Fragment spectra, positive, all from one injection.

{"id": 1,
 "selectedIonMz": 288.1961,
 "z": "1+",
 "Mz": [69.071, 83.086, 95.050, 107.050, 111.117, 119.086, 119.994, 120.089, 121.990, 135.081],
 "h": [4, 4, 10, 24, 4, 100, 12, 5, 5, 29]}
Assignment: Ion C18H26NO2+, likely [M+NH4]+ of C18H22O2; structure open. RT = 2175 s.
Candidates for C18H22O2 [M+NH4]+, with the chance of each: 0.10 Dicumyl peroxide, CC(C)(OOC(C)(C)c1ccccc1)c1ccccc1; 0.90 none of these
Annotated peaks: m/z 135.081 C9H11O+; m/z 119.086 C9H11+; m/z 107.050 C7H7O+; m/z 95.050 C6H7O+; m/z 69.071 C5H9+

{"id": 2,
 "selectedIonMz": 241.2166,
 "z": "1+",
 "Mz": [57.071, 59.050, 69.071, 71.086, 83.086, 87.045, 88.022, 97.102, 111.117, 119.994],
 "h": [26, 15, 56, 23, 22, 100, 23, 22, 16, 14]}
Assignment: Ion C15H29O2+, likely [M+H]+ of C15H28O2; structure open. RT = 2172 s.
Annotated peaks: m/z 111.117 C8H15+; m/z 97.102 C7H13+; m/z 87.045 C4H7O2+; m/z 83.086 C6H11+; m/z 71.086 C5H11+; m/z 69.071 C5H9+; m/z 59.050 C3H7O+; m/z 57.071 C4H9+

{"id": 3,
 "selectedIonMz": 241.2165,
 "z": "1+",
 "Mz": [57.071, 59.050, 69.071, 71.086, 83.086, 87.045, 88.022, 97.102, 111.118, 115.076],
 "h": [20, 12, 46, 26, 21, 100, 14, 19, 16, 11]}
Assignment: Ion C15H29O2+, likely [M+H]+ of C15H28O2; structure open. RT = 2185 s.
Annotated peaks: m/z 115.076 C6H11O2+; m/z 111.118 C8H15+; m/z 97.102 C7H13+; m/z 87.045 C4H7O2+; m/z 83.086 C6H11+; m/z 71.086 C5H11+; m/z 69.071 C5H9+; m/z 59.050 C3H7O+; m/z 57.071 C4H9+

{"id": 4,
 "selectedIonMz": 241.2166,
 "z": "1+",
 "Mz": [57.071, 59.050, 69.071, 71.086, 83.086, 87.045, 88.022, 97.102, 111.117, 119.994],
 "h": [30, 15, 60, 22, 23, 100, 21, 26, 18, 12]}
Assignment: Ion C15H29O2+, likely [M+H]+ of C15H28O2; structure open. RT = 2171 s.
Annotated peaks: m/z 111.117 C8H15+; m/z 97.102 C7H13+; m/z 87.045 C4H7O2+; m/z 83.086 C6H11+; m/z 71.086 C5H11+; m/z 69.071 C5H9+; m/z 59.050 C3H7O+; m/z 57.071 C4H9+

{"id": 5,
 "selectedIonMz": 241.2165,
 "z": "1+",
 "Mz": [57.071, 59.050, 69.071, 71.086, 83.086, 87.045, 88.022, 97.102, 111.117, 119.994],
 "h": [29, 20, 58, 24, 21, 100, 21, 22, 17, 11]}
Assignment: Ion C15H29O2+, likely [M+H]+ of C15H28O2; structure open. RT = 2190 s.
Annotated peaks: m/z 111.117 C8H15+; m/z 97.102 C7H13+; m/z 87.045 C4H7O2+; m/z 83.086 C6H11+; m/z 71.086 C5H11+; m/z 69.071 C5H9+; m/z 59.050 C3H7O+; m/z 57.071 C4H9+

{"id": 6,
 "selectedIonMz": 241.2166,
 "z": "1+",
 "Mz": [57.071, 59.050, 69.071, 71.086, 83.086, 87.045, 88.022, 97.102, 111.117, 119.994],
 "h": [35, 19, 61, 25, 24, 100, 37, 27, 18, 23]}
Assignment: Ion C15H29O2+, likely [M+H]+ of C15H28O2; structure open. RT = 2179 s.
Annotated peaks: m/z 111.117 C8H15+; m/z 97.102 C7H13+; m/z 87.045 C4H7O2+; m/z 83.086 C6H11+; m/z 71.086 C5H11+; m/z 69.071 C5H9+; m/z 59.050 C3H7O+; m/z 57.071 C4H9+

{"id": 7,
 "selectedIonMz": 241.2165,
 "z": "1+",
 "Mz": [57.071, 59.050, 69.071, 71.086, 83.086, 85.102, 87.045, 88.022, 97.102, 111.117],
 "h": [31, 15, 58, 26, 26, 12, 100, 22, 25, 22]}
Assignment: Ion C15H29O2+, likely [M+H]+ of C15H28O2; structure open. RT = 2173 s.
Annotated peaks: m/z 111.117 C8H15+; m/z 97.102 C7H13+; m/z 87.045 C4H7O2+; m/z 85.102 C6H13+; m/z 83.086 C6H11+; m/z 71.086 C5H11+; m/z 69.071 C5H9+; m/z 59.050 C3H7O+; m/z 57.071 C4H9+

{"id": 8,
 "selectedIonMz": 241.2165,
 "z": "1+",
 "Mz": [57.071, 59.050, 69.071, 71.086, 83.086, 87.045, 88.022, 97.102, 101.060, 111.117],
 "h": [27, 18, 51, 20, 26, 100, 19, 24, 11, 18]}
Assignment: Ion C15H29O2+, likely [M+H]+ of C15H28O2; structure open. RT = 2182 s.
Annotated peaks: m/z 111.117 C8H15+; m/z 101.060 C5H9O2+; m/z 97.102 C7H13+; m/z 87.045 C4H7O2+; m/z 83.086 C6H11+; m/z 71.086 C5H11+; m/z 69.071 C5H9+; m/z 59.050 C3H7O+; m/z 57.071 C4H9+

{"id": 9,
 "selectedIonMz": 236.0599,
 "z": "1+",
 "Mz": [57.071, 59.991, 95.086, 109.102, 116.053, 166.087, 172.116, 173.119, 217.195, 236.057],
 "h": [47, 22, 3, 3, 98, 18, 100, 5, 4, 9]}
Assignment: Not annotated. RT = 2174 s

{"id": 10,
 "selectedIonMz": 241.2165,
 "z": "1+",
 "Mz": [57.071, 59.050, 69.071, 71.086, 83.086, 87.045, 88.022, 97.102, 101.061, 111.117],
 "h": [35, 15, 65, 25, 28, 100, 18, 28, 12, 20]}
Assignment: Ion C15H29O2+, likely [M+H]+ of C15H28O2; structure open. RT = 2186 s.
Annotated peaks: m/z 111.117 C8H15+; m/z 101.061 C5H9O2+; m/z 97.102 C7H13+; m/z 87.045 C4H7O2+; m/z 83.086 C6H11+; m/z 71.086 C5H11+; m/z 69.071 C5H9+; m/z 59.050 C3H7O+; m/z 57.071 C4H9+

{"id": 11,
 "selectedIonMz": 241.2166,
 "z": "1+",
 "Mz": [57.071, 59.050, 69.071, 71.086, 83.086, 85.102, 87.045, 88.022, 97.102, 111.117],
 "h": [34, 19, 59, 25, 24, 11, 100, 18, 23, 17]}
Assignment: Ion C15H29O2+, likely [M+H]+ of C15H28O2; structure open. RT = 2187 s.
Annotated peaks: m/z 111.117 C8H15+; m/z 97.102 C7H13+; m/z 87.045 C4H7O2+; m/z 85.102 C6H13+; m/z 83.086 C6H11+; m/z 71.086 C5H11+; m/z 69.071 C5H9+; m/z 59.050 C3H7O+; m/z 57.071 C4H9+

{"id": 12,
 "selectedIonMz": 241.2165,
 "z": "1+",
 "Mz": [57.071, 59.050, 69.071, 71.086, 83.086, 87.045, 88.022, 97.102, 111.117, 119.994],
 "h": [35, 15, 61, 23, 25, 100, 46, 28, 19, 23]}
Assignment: Ion C15H29O2+, likely [M+H]+ of C15H28O2; structure open. RT = 2176 s.
Annotated peaks: m/z 111.117 C8H15+; m/z 97.102 C7H13+; m/z 87.045 C4H7O2+; m/z 83.086 C6H11+; m/z 71.086 C5H11+; m/z 69.071 C5H9+; m/z 59.050 C3H7O+; m/z 57.071 C4H9+

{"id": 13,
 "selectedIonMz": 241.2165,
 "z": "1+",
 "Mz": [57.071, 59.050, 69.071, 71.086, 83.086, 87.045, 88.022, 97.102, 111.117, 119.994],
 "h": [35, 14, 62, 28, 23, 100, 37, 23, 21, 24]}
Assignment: Ion C15H29O2+, likely [M+H]+ of C15H28O2; structure open. RT = 2189 s.
Annotated peaks: m/z 111.117 C8H15+; m/z 97.102 C7H13+; m/z 87.045 C4H7O2+; m/z 83.086 C6H11+; m/z 71.086 C5H11+; m/z 69.071 C5H9+; m/z 59.050 C3H7O+; m/z 57.071 C4H9+

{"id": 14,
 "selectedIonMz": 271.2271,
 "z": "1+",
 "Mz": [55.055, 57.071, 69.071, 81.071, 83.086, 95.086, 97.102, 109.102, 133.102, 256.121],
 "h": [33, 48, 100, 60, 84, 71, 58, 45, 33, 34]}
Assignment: Ion C16H31O3+, likely [M+H]+ of C16H30O3; structure open. RT = 2174 s.
Annotated peaks: m/z 133.102 C10H13+; m/z 109.102 C8H13+; m/z 97.102 C7H13+; m/z 95.086 C7H11+; m/z 83.086 C6H11+; m/z 81.071 C6H9+; m/z 69.071 C5H9+; m/z 57.071 C4H9+; m/z 55.055 C4H7+

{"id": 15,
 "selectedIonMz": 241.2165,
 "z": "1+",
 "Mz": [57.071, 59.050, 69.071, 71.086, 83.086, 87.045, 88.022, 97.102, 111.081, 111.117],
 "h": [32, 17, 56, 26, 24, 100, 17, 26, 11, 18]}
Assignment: Composition C15H29O2+; not identified further. RT = 2180 s.
Annotated peaks: m/z 111.117 C8H15+; m/z 111.081 C7H11O+; m/z 97.102 C7H13+; m/z 87.045 C4H7O2+; m/z 83.086 C6H11+; m/z 71.086 C5H11+; m/z 69.071 C5H9+; m/z 59.050 C3H7O+; m/z 57.071 C4H9+

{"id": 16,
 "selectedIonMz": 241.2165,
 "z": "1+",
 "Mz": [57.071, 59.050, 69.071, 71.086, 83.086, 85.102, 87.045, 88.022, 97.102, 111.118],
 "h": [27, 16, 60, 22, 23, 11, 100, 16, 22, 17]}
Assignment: Ion C15H29O2+, likely [M+H]+ of C15H28O2; structure open. RT = 2188 s.
Annotated peaks: m/z 111.118 C8H15+; m/z 97.102 C7H13+; m/z 87.045 C4H7O2+; m/z 85.102 C6H13+; m/z 83.086 C6H11+; m/z 71.086 C5H11+; m/z 69.071 C5H9+; m/z 59.050 C3H7O+; m/z 57.071 C4H9+

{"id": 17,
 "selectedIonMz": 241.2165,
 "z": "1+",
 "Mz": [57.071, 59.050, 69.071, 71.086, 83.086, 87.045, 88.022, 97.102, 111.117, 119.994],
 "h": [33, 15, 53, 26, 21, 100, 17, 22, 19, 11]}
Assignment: Ion C15H29O2+, likely [M+H]+ of C15H28O2; structure open. RT = 2185 s.
Annotated peaks: m/z 111.117 C8H15+; m/z 97.102 C7H13+; m/z 87.045 C4H7O2+; m/z 83.086 C6H11+; m/z 71.086 C5H11+; m/z 69.071 C5H9+; m/z 59.050 C3H7O+; m/z 57.071 C4H9+

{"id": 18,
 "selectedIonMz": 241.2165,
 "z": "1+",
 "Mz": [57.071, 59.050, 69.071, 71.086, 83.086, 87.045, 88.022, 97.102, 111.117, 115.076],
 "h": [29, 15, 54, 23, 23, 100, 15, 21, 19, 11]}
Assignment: Ion C15H29O2+, likely [M+H]+ of C15H28O2; structure open. RT = 2175 s.
Annotated peaks: m/z 115.076 C6H11O2+; m/z 111.117 C8H15+; m/z 97.102 C7H13+; m/z 87.045 C4H7O2+; m/z 83.086 C6H11+; m/z 71.086 C5H11+; m/z 69.071 C5H9+; m/z 59.050 C3H7O+; m/z 57.071 C4H9+

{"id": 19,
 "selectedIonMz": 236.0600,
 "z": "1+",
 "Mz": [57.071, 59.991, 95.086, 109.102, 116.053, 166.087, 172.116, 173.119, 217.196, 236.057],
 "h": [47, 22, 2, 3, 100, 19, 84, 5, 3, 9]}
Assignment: Not annotated. RT = 2187 s

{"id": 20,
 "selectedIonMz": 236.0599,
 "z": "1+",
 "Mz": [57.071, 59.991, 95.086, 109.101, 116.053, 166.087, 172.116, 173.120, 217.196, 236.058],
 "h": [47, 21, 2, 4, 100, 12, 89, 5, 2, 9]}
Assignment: No annotation. RT = 2171 s

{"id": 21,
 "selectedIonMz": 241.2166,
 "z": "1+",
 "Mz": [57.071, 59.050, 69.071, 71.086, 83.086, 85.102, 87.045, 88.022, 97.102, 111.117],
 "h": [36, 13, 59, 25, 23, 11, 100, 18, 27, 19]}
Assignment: Ion C15H29O2+, likely [M+H]+ of C15H28O2; structure open. RT = 2183 s.
Annotated peaks: m/z 111.117 C8H15+; m/z 97.102 C7H13+; m/z 87.045 C4H7O2+; m/z 85.102 C6H13+; m/z 83.086 C6H11+; m/z 71.086 C5H11+; m/z 69.071 C5H9+; m/z 59.050 C3H7O+; m/z 57.071 C4H9+

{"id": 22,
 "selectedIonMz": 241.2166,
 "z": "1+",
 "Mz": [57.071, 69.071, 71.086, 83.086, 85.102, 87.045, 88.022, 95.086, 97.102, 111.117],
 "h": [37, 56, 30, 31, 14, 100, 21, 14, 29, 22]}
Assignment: Ion C15H29O2+, likely [M+H]+ of C15H28O2; structure open. RT = 2173 s.
Annotated peaks: m/z 111.117 C8H15+; m/z 97.102 C7H13+; m/z 95.086 C7H11+; m/z 87.045 C4H7O2+; m/z 85.102 C6H13+; m/z 83.086 C6H11+; m/z 71.086 C5H11+; m/z 69.071 C5H9+; m/z 57.071 C4H9+

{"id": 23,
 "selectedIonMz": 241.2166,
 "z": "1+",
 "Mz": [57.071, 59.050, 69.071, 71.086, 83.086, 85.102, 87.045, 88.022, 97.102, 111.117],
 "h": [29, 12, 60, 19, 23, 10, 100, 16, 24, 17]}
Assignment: Ion C15H29O2+, likely [M+H]+ of C15H28O2; structure open. RT = 2177 s.
Annotated peaks: m/z 111.117 C8H15+; m/z 97.102 C7H13+; m/z 87.045 C4H7O2+; m/z 85.102 C6H13+; m/z 83.086 C6H11+; m/z 71.086 C5H11+; m/z 69.071 C5H9+; m/z 59.050 C3H7O+; m/z 57.071 C4H9+

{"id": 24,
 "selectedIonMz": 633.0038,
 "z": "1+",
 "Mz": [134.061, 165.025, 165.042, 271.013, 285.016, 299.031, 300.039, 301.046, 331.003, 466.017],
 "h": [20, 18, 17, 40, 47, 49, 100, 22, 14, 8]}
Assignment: No annotation. RT = 2185 s

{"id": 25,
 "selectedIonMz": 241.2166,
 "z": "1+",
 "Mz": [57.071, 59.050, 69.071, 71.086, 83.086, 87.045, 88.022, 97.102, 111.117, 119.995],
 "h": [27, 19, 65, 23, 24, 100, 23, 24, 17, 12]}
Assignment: Ion C15H29O2+, likely [M+H]+ of C15H28O2; structure open. RT = 2184 s.
Annotated peaks: m/z 111.117 C8H15+; m/z 97.102 C7H13+; m/z 87.045 C4H7O2+; m/z 83.086 C6H11+; m/z 71.086 C5H11+; m/z 69.071 C5H9+; m/z 59.050 C3H7O+; m/z 57.071 C4H9+

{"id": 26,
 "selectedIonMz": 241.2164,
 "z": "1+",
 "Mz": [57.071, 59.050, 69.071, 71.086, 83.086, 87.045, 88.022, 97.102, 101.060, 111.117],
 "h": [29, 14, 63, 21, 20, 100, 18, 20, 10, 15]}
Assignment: Ion C15H29O2+, likely [M+H]+ of C15H28O2; structure open. RT = 2191 s.
Annotated peaks: m/z 111.117 C8H15+; m/z 101.060 C5H9O2+; m/z 97.102 C7H13+; m/z 87.045 C4H7O2+; m/z 83.086 C6H11+; m/z 71.086 C5H11+; m/z 69.071 C5H9+; m/z 59.050 C3H7O+; m/z 57.071 C4H9+

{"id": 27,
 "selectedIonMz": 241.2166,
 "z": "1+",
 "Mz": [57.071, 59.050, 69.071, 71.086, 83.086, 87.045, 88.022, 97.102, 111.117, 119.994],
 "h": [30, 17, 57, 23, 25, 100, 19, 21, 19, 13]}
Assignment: Ion C15H29O2+, likely [M+H]+ of C15H28O2; structure open. RT = 2192 s.
Annotated peaks: m/z 111.117 C8H15+; m/z 97.102 C7H13+; m/z 87.045 C4H7O2+; m/z 83.086 C6H11+; m/z 71.086 C5H11+; m/z 69.071 C5H9+; m/z 59.050 C3H7O+; m/z 57.071 C4H9+

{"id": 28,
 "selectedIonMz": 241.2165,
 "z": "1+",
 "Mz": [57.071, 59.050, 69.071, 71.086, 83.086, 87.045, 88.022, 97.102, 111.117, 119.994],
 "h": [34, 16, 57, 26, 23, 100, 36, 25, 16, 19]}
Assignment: Ion C15H29O2+, likely [M+H]+ of C15H28O2; structure open. RT = 2181 s.
Annotated peaks: m/z 111.117 C8H15+; m/z 97.102 C7H13+; m/z 87.045 C4H7O2+; m/z 83.086 C6H11+; m/z 71.086 C5H11+; m/z 69.071 C5H9+; m/z 59.050 C3H7O+; m/z 57.071 C4H9+

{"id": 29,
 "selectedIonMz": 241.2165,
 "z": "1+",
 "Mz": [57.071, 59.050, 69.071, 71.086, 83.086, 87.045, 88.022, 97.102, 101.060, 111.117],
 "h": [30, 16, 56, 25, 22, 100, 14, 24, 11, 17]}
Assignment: Ion C15H29O2+, likely [M+H]+ of C15H28O2; structure open. RT = 2178 s.
Annotated peaks: m/z 111.117 C8H15+; m/z 101.060 C5H9O2+; m/z 97.102 C7H13+; m/z 87.045 C4H7O2+; m/z 83.086 C6H11+; m/z 71.086 C5H11+; m/z 69.071 C5H9+; m/z 59.050 C3H7O+; m/z 57.071 C4H9+

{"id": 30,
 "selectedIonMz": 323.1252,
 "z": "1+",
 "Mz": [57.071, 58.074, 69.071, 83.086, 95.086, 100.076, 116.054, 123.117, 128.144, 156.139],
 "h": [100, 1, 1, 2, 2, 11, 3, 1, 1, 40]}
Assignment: Ion formula probably C16H23N2OS2+. RT = 2174 s.
Candidates for C16H22N2OS2 [M+H]+, with the chance of each: 0.11 CCCCN(CCCC)C(=O)Sc1nc2ccccc2s1 (in silico); 0.03 CC(C)CN(CC(C)C)C(=O)Sc1nc2ccccc2s1 (in silico); 0.86 none of these
Annotated peaks: m/z 156.139 C9H18NO+; m/z 100.076 C5H10NO+; m/z 57.071 C4H9+

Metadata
Source given for the study: environmental samples
Method: hydroxyl derivatization
Dataset: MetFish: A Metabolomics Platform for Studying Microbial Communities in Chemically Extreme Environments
